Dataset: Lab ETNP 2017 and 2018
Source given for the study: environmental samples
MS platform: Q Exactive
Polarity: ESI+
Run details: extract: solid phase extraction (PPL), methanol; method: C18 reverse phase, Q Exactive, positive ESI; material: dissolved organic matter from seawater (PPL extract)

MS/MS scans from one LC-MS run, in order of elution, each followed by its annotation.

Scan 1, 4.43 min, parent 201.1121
[97.0648,999] "C6H9O+" / [155.1067,977] "C9H15O2+" / [115.0754,570] "C6H11O2+" / [113.0961,482] "C7H13O+" / [95.0856,323] "C7H11+" / [141.0910,224] "C8H13O2+" / [143.0703,218] "C7H11O3+" / [137.0961,168] "C9H13O+" / [165.0912,100] "C10H13O2+" / [183.1019,99] "C10H15O3+"
-> Composition C10H17O4+; not identified further. Possibly formed in the source.

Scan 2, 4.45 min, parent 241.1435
[223.1330,999] "C13H19O3+" / [101.0234,962] "C4H5O3+" / [241.1436,425] "C13H21O4+ (precursor)" / [123.1168,381] "C9H15+" / [165.0911,222] "C10H13O2+" / [85.0285,188] "C4H5O2+" / [107.0855,151] "C8H11+" / [121.1012,150] / [109.0648,128] "C7H9O+" / [121.0648,103] "C8H9O+"
-> C13H21O4+; most likely C13H20O4 as [M+H]+. No structure assigned.

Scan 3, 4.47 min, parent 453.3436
[453.3438,999] "C24H45N4O4+ (precursor)" / [435.3333,748] "C24H43N4O3+" / [209.1650,446] "C12H21N2O+" / [322.2491,417] "C18H32N3O2+" / [114.0914,404] "C6H12NO+" / [96.0808,147] "C6H10N+" / [226.1915,122] "C12H24N3O+" / [228.1597,104] "C12H22NO3+" / [113.1074,86] "C6H13N2+" / [340.2600,60] "C18H34N3O3+"
-> Composition C24H45N4O4+; not identified further. Class: Lactams.

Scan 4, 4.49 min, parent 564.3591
[89.0598,999] "C4H9O2+ from *CCOCCO" / [133.0860,640] / [177.1123,173] "C8H17O4+ from *CCOCCOCCOCCO" / [87.0442,108] "C4H7O2+" / [547.3331,55] "C24H51O13+" / [131.0703,41] "C6H11O3+" / [107.0704,29] / [221.1387,22] "C10H21O5+ from *CCOCCOCCOCCOCCO" / [175.0969,20] "C8H15O4+"
-> dodecaethylene glycol, C24H50O13, [M+NH4]+, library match (level 2). SMILES OCCOCCOCCOCCOCCOCCOCCOCCOCCOCCOCCOCCO. Class: Organooxygen compounds.

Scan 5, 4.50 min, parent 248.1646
[248.1649,999] "C15H22NO2+ (precursor)" / [117.0699,134] "C9H9+" / [230.1546,89] "C15H20NO+" / [138.0914,69] "C8H12NO+" / [91.0543,63] "C7H7+" / [216.1022,33] / [120.0808,30] "C8H10N+" / [230.1173,24] / [131.0858,23] "C10H11+" / [98.0601,21] "C5H8NO+"
-> C15H22NO2+; most likely C15H21NO2 as [M+H]+. No structure assigned.

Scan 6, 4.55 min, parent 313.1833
[313.1846,999] "C17H29O3S+ (precursor)" / [141.0369,474] "C7H9OS+" / [295.1735,462] "C17H27O2S+" / [157.0319,388] "C7H9O2S+" / [111.0264,373] "C6H7S+" / [97.0107,294] "C5H5S+" / [113.0420,287] "C6H9S+" / [145.1012,243] / [159.0475,241] "C7H11O2S+" / [81.0701,220] "C6H9+"
-> Ion formula probably C17H29O3S+.

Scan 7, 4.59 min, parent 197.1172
[179.1067,999] "C11H15O2+" / [197.1172,717] "C11H17O3+ (precursor)" / [135.1169,492] "C10H15+" / [133.1012,457] / [107.0856,415] "C8H11+" / [161.0962,351] "C11H13O+" / [93.0699,144] "C7H9+" / [105.0700,119] "C8H9+" / [109.1013,106] "C8H13+" / [151.1118,106] "C10H15O+"
-> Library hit: Loliolide; C11H16O3; [M+H]+; CC1(C)CC(O)CC2(C)OC(=O)C=C12. Belongs to Organoheterocyclic compounds / Benzofurans.

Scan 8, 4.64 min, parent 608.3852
[89.0598,999] "C4H9O2+" / [133.0860,638] / [177.1123,169] "C8H17O4+" / [87.0442,131] "C4H7O2+" / [131.0703,45] / [591.3589,35] / [107.0703,25] / [221.1384,23] "C10H21O5+" / [175.0969,22]
-> Tentative: HO-PEG13-OH (C26H54O14, [M+NH4]+), OCCOCCOCCOCCOCCOCCOCCOCCOCCOCCOCCOCCOCCO, or a close isomer.

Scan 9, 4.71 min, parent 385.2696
[385.2704,999] "C20H37N2O5+ (precursor)" / [238.1804,441] "C14H24NO2+" / [367.2598,115] "C20H35N2O4+" / [220.1697,94] "C14H22NO+" / [154.1227,69] "C9H16NO+" / [303.1228,48] / [107.0856,45] "C8H11+" / [93.0700,44] "C7H9+" / [95.0855,42] "C7H11+" / [321.1341,41]
-> Level 4: C20H36N2O5 | [M+H]+.

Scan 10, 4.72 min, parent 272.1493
[165.0911,999] "C10H13O2+" / [90.0550,636] "C3H8NO2+" / [137.0961,525] "C9H13O+" / [254.1387,429] "C13H20NO4+" / [226.1440,339] "C12H20NO3+" / [139.0754,190] "C8H11O2+" / [109.1012,125] "C8H13+" / [95.0855,116] "C7H11+" / [237.1123,110] "C13H17O4+" / [255.1232,82] "C13H19O5+"
-> Composition C13H22NO5+; not identified further. Class: Carboxylic acids and derivatives.

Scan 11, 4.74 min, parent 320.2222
[320.2225,999] "C19H30NO3+ (precursor)" / [278.2117,110] "C17H28NO2+" / [260.2012,80] "C17H26NO+" / [302.1415,61] / [110.0964,55] "C7H12N+" / [302.2125,49] "C19H28NO2+" / [302.1769,45] / [93.0700,44] "C7H9+" / [107.0854,39] "C8H11+" / [267.1234,36]
-> Composition C19H30NO3+; not identified further.

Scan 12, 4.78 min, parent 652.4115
[89.0598,999] "C4H9O2+" / [133.0860,609] / [177.1123,168] "C8H17O4+" / [87.0442,151] "C4H7O2+" / [131.0705,54] "C6H11O3+" / [107.0701,30] / [635.3831,26] / [175.0971,24] "C8H15O4+" / [221.1388,21] "C10H21O5+"
-> Tentative: HO-PEG14-OH (C28H58O15, [M+NH4]+), OCCOCCOCCOCCOCCOCCOCCOCCOCCOCCOCCOCCOCCOCCO, or a close isomer.

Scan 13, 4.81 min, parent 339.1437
[339.1422,999] "C17H23O7+ (precursor)" / [321.1340,354] "C17H21O6+" / [275.1284,305] "C16H19O4+" / [303.1232,278] "C17H19O5+" / [229.1226,229] "C15H17O2+" / [257.1176,228] "C16H17O3+" / [293.1387,208] "C16H21O5+" / [215.1072,186] "C14H15O2+" / [187.1120,178] "C13H15O+" / [303.1593,177]
-> C17H23O7+; most likely C17H22O7 as [M+H]+. No structure assigned.

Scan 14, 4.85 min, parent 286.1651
[236.1284,999] "C13H18NO3+" / [254.1390,687] "C13H20NO4+" / [190.1227,120] "C12H16NO+" / [152.0707,105] "C8H10NO2+" / [147.0805,48] "C10H11O+" / [218.1176,46] "C13H16NO2+" / [251.1277,45] "C14H19O4+" / [200.1071,39] / [269.1385,36] / [186.1276,36]
-> Composition C14H24NO5+; not identified further.

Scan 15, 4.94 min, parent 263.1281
[263.1281,999] "C15H19O4+ (precursor)" / [245.1165,889] "C15H17O3+" / [203.1626,732] / [217.1220,618] "C14H17O2+" / [199.1119,518] "C14H15O+" / [157.1014,457] "C12H13+" / [203.1067,424] "C13H15O2+" / [185.0963,423] "C13H13O+" / [227.1069,350] "C15H15O2+" / [143.0857,298] "C11H11+"
-> Composition C15H19O4+; not identified further. Class: Prenol lipids.

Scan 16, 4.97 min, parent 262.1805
[202.1591,999] "C14H20N+" / [262.1808,884] "C16H24NO2+ (precursor)" / [91.0542,117] "C7H7+" / [117.0700,76] "C9H9+" / [185.1325,49] "C14H17+" / [131.0856,40] "C10H11+" / [216.1009,24] / [244.1321,24] / [143.0855,23] / [244.0949,22]
-> Composition C16H24NO2+; not identified further.

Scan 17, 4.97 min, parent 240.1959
[104.0707,999] "C4H10NO2+" / [240.1961,635] "C14H26NO2+ (precursor)" / [172.1333,512] "C9H18NO2+" / [87.0442,230] "C4H7O2+" / [86.0602,224] "C4H8NO+" / [116.0706,110] "C5H10NO2+" / [84.0809,98] "C5H10N+" / [154.1228,95] "C9H16NO+" / [170.1176,93] "C9H16NO2+" / [98.0601,62] "C5H8NO+"
-> C14H26NO2+; most likely C14H25NO2 as [M+H]+. No structure assigned.
Candidates for C14H25NO2 [M+H]+, with the chance of each: CC(C)=CCN(CC=C(C)C)CCCC(=O)O (in silico): 0.11; other: 0.89

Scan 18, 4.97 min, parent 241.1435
[223.1331,999] "C13H19O3+" / [101.0234,712] "C4H5O3+" / [241.1437,422] "C13H21O4+ (precursor)" / [181.0861,378] "C10H13O3+" / [123.1169,313] "C9H15+" / [107.0856,273] "C8H11+" / [165.0912,268] "C10H13O2+" / [183.1018,263] "C10H15O3+" / [104.0707,257] / [121.1013,248]
-> C13H21O4+; most likely C13H20O4 as [M+H]+. No structure assigned.

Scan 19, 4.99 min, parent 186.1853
[186.1853,999] "C11H24NO+ (precursor)" / [98.0965,506] "C6H12N+" / [154.1591,124] "C10H20N+" / [168.1748,79] "C11H22N+" / [169.1826,12] / [168.1386,11]
-> C11H24NO+; most likely C11H23NO as [M+H]+. No structure assigned.
Candidates for C11H23NO [M+H]+, with the chance of each: 1-hexyl-1-oxidopiperidin-1-ium, CCCCCC[N+]1([O-])CCCCC1: 0.29; other: 0.71

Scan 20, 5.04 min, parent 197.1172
[179.1068,999] "C11H15O2+" / [197.1172,905] "C11H17O3+ (precursor)" / [135.1169,466] "C10H15+" / [107.0856,413] "C8H11+" / [133.1013,406] / [161.0962,310] "C11H13O+" / [137.0962,209] "C9H13O+" / [93.0700,152] "C7H9+" / [109.1013,128] "C8H13+" / [151.1119,125] "C10H15O+"
-> Neutral formula C11H16O3 ([M+H]+); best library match Loliolide, SMILES CC1(C)CC(O)CC2(C)OC(=O)C=C12. Belongs to Organoheterocyclic compounds > Benzofurans.

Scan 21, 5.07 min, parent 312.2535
[186.1490,999] "C10H20NO2+" / [276.2325,552] "C18H30NO+" / [294.2430,413] "C18H32NO2+" / [168.1384,209] "C10H18NO+" / [312.2522,201] "C18H34NO3+ (precursor)" / [101.0598,46] "C5H9O2+" / [138.1277,39] / [142.1227,38] / [294.1351,38] / [118.0864,35]
-> C18H34NO3+; most likely C18H33NO3 as [M+H]+. No structure assigned.

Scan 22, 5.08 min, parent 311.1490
[311.1473,999] "C16H23O6+ (precursor)" / [247.1329,426] "C15H19O3+" / [293.1392,412] "C16H21O5+" / [275.1289,358] / [229.1226,307] "C15H17O2+" / [233.1170,283] "C14H17O3+" / [215.1069,255] "C14H15O2+" / [187.1118,241] "C13H15O+" / [173.0963,240] "C12H13O+" / [119.0856,238] "C9H11+"
-> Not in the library, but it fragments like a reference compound (COC(=O)C1=CC(O)C23OOC1CC2(C)CCC3C(C)C) offset by +13.9793 = +O -H2. (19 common, 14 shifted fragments) Likely C16H22O6, observed as [M+H]+. The formula is firmer than the structure.

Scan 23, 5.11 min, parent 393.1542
[393.1531,999] "C20H25O8+ (precursor)" / [375.1451,396] "C20H23O7+" / [347.1495,295] "C19H23O6+" / [329.1390,292] "C19H21O5+" / [89.0599,284] "C4H9O2+" / [283.1334,234] "C18H19O3+" / [357.1334,213] "C20H21O6+" / [301.1441,212] "C18H21O4+" / [311.1280,196] "C19H19O4+" / [375.1839,176]
-> Composition C20H25O8+; not identified further.

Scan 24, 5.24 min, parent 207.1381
[85.0286,999] "C4H5O2+" / [207.1372,467] "C13H19O2+ (precursor)" / [123.1169,402] "C9H15+" / [161.0962,172] "C11H13O+" / [119.0857,170] "C9H11+" / [147.1170,146] "C11H15+" / [147.0806,139] "C10H11O+" / [123.0805,134] "C8H11O+" / [133.1013,131] / [105.0700,124] "C8H9+"
-> Composition C13H19O2+; not identified further.

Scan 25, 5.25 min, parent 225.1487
[85.0285,999] "C4H5O2+" / [207.1380,843] "C13H19O2+" / [123.1168,630] "C9H15+" / [99.0441,422] "C5H7O2+" / [225.1483,295] "C13H21O3+ (precursor)" / [107.0855,215] "C8H11+" / [167.1067,195] "C10H15O2+" / [123.0805,193] "C8H11O+" / [183.1380,167] "C11H19O2+" / [109.0648,144] "C7H9O+"
-> Composition C13H21O3+; not identified further.

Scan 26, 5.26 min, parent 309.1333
[309.1321,999] "C16H21O6+ (precursor)" / [291.1234,382] "C16H19O5+" / [245.1177,378] "C15H17O3+" / [263.1285,296] "C15H19O4+" / [203.1068,295] "C13H15O2+" / [217.1223,295] "C14H17O2+" / [291.1599,254] / [273.1127,222] "C16H17O4+" / [157.1013,211] "C12H13+" / [245.1542,207]
-> C16H21O6+; most likely C16H20O6 as [M+H]+. No structure assigned.

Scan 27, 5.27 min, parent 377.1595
[377.1595,999] "C20H25O7+ (precursor)" / [359.1500,338] "C20H23O6+" / [313.1443,277] "C19H21O4+" / [331.1555,204] / [341.1393,185] "C20H21O5+" / [285.1494,152] "C18H21O3+" / [267.1385,141] "C18H19O2+" / [295.1338,139] "C19H19O3+" / [271.1336,138] "C17H19O3+" / [145.1014,129]
-> Composition C20H25O7+; not identified further.

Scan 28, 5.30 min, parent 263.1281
[263.1272,999] "C15H19O4+ (precursor)" / [245.1179,481] "C15H17O3+" / [217.1220,384] "C14H17O2+" / [199.1120,302] "C14H15O+" / [157.1014,298] "C12H13+" / [203.1067,269] "C13H15O2+" / [185.0963,203] "C13H13O+" / [171.1170,181] "C13H15+" / [227.1070,170] "C15H15O2+" / [143.0858,162] "C11H11+"
-> Composition C15H19O4+; not identified further. May be an in-source fragment of 26.

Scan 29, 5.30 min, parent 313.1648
[245.1176,999] "C15H17O3+" / [227.1069,530] "C15H15O2+" / [217.1225,475] "C14H17O2+" / [199.1120,420] "C14H15O+" / [277.1438,410] "C16H21O4+" / [185.0963,360] "C13H13O+" / [263.1281,295] "C15H19O4+" / [203.1069,272] "C13H15O2+" / [259.1332,214] "C16H19O3+" / [157.1014,193] "C12H13+"
-> C16H25O6+; most likely C16H24O6 as [M+H]+. No structure assigned.

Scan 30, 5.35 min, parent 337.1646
[337.1640,999] "C18H25O6+ (precursor)" / [319.1551,379] "C18H23O5+" / [301.1440,338] "C18H21O4+" / [273.1490,324] "C17H21O3+" / [255.1383,283] "C17H19O2+" / [319.1175,222] / [291.1598,203] "C17H23O4+" / [173.0963,198] "C12H13O+" / [145.1014,195] / [273.1129,191] "C16H17O4+"
-> C18H25O6+; most likely C18H24O6 as [M+H]+. No structure assigned.
